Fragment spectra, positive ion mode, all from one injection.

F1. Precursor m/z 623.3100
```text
605.3093	0.260
498.2323	0.229
469.2241	0.187 "C27H33O7+"
468.2136	0.702 "C25H30N3O6+"
466.2053	0.208 "C21H30N4O8+•"
464.2241	0.155 "C31H30NO3+"
414.1864	0.280
305.1490	0.354 "C16H21N2O4+"
302.1635	0.220 "C20H20N3+"
301.1537	1.000 "C17H21N2O3+"
299.1385	0.645 "C17H19N2O3+"
289.1593	0.199 "C21H21O+"
208.0971	0.427 "C11H14NO3+"
191.1201	0.181
180.1044	0.176
138.0932	0.275
126.0227	0.114
124.0773	0.180
```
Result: C33H43N4O8+; most likely C33H42N4O8 as [M+H]+. No structure assigned. Eluted at 243 s.

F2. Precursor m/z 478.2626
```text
478.2623	0.368 "C26H40NO5S+ precursor"
460.2515	0.129 "C26H38NO4S+ loss of H2O"
354.2505	0.146
353.2472	0.521 "C24H33O2+"
336.2395	0.117
335.2362	0.422 "C24H31O+"
217.1586	0.222
211.1482	0.105 "C16H19+"
208.0639	0.185 "C7H14NO4S+"
199.1484	0.155 "C15H19+"
177.1274	0.129 "C12H17O+"
175.1119	0.126 "C12H15O+"
161.0961	0.104 "C11H13O+"
159.1167	0.150 "C12H15+"
157.1010	0.124 "C12H13+"
133.1013	0.107 "C10H13+"
126.0220	1.000 "C2H8NO3S+"
97.0648	0.115
```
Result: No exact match. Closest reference: taurohyocholic acid, CC(CCC(=O)NCCS(=O)(=O)O)C1CCC2C3C(O)C(O)C4CC(O)CCC4(C)C3CCC12C ([M+H-2H2O]+ 480.2778), shifted by -2.0157 (-H2). That gives C26H40NO5S+. The link is tentative. Eluted at 253 s.

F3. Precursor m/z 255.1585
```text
255.1581	0.096 "C14H23O4+ precursor"
233.1296	0.028
224.1278	0.025
196.1415	0.150
195.1382	1.000 "C12H19O2+ loss of C2H4O2"
193.1591	0.038
191.1436	0.045 "C13H19O+ loss of CH2O2 + H2O"
175.1506	0.026
167.1430	0.063 "C11H19O+ loss of C3H4O3"
151.1482	0.097 "C11H19+"
149.1326	0.112 "C11H17+"
139.0756	0.120 "C8H11O2+"
137.0963	0.058 "C9H13O+"
135.0808	0.033
125.0963	0.044 "C8H13O+"
109.1013	0.157 "C8H13+"
95.0855	0.065 "C7H11+"
57.0704	0.083 "C4H9+"
```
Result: C14H23O4+; most likely C14H22O4 as [M+H]+. No structure assigned. Eluted at 254 s.

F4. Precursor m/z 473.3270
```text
456.3178	0.196
455.3153	0.512 "C29H43O4+ loss of H2O"
437.3139	0.199
431.2767	0.221
397.2729	0.480
201.1640	0.197 "C15H21+"
199.1514	0.339
173.1326	0.437 "C13H17+"
161.1325	0.507 "C12H17+"
159.1170	0.613 "C12H15+"
157.1012	0.234 "C12H13+"
147.1167	0.234 "C11H15+"
133.1012	0.354 "C10H13+"
121.1013	0.259 "C9H13+"
119.0855	0.340 "C9H11+"
107.0856	0.250 "C8H11+"
97.0648	1.000 "C6H9O+"
95.0855	0.268 "C7H11+"
```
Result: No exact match. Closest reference: Asiatic Acid, CC1CCC2(C(=O)O)CCC3(C)C(=CCC4C5(C)CC(O)C(O)C(C)(CO)C5CCC43C)C2C1C ([M+H-H2O]+ 471.3469), shifted by +1.9793 (+O -CH2). That gives C29H45O5+. The link is tentative. Eluted at 254 s.

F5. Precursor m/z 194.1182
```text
194.1177	1.000 "C11H16NO2+ precursor"
149.9630	0.018
136.0480	0.063
135.1187	0.045
135.0441	0.564 "C8H7O2+ loss of C3H9N"
133.1024	0.019
131.9754	0.027
121.1020	0.014
113.9651	0.045
109.1024	0.039
107.0863	0.018
107.0493	0.022
95.0861	0.018
93.0709	0.038 "C7H9+"
81.0706	0.048 "C6H9+"
79.0548	0.017
58.0656	0.174 "C3H8N+"
57.0703	0.056 "C4H9+"
```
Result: Ion formula C11H16NO2+; adduct and structure open. Eluted at 255 s.
Candidates for C11H16NO2 [M]+, with the chance of each: 30% (4-carboxyphenyl)methyl-trimethylazanium, C[N+](C)(C)Cc1ccc(C(=O)O)cc1 | 70% other

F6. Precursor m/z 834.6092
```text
426.3214	0.064 "C24H44NO5+"
391.2840	0.052 "C24H39O4+"
374.2769	0.279
373.2735	1.000 "C24H37O3+"
356.2662	0.136
355.2629	0.496 "C24H35O2+"
337.2518	0.045 "C24H33O+"
261.1843	0.038
247.1688	0.065 "C16H23O2+"
245.1531	0.035
231.1741	0.039
213.1638	0.041 "C16H21+"
207.1379	0.027
161.1323	0.045 "C12H17+"
159.1167	0.044 "C12H15+"
147.1169	0.042 "C11H15+"
145.1013	0.029
107.0855	0.027
```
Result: Ion formula C48H84NO10+; adduct and structure open. Eluted at 259 s.

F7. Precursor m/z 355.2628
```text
355.2629	1.000 "C24H35O2+ precursor"
213.1638	0.235 "C16H21+"
199.1483	0.127 "C15H19+"
161.1324	0.158 "C12H17+"
159.1168	0.313 "C12H15+"
147.1169	0.205 "C11H15+"
145.1012	0.237 "C11H13+"
135.1169	0.114 "C10H15+"
133.1013	0.173 "C10H13+"
131.0857	0.112 "C10H11+"
121.1012	0.120 "C9H13+"
119.0856	0.128 "C9H11+"
109.1012	0.190 "C8H13+"
107.0855	0.181 "C8H11+"
105.0699	0.172 "C8H9+"
95.0855	0.181 "C7H11+"
93.0699	0.107 "C7H9+"
81.0700	0.149 "C6H9+"
```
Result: Ion formula C24H35O2+; adduct and structure open. May be an in-source fragment. Eluted at 260 s.

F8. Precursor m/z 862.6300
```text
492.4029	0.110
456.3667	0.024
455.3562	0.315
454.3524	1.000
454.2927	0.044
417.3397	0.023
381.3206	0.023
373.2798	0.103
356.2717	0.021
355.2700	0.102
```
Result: Not annotated. Eluted at 261 s.

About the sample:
Sample origin: Mus musculus
Instrument: Q Exactive
Sample: method: RPLC positive mode Q Exactive; health: obstructive sleep apnea model; material: feces; treatment: intermittent hypoxia and hypercapnia; time: age 12.5 weeks; medium: high-fat diet; genotype: Ldlr knockout
Dataset: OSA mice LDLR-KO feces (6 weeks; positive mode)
Tags: sleep apnea, atherosclerosis, gut microbiome, gut metabolome, metabolic diseases
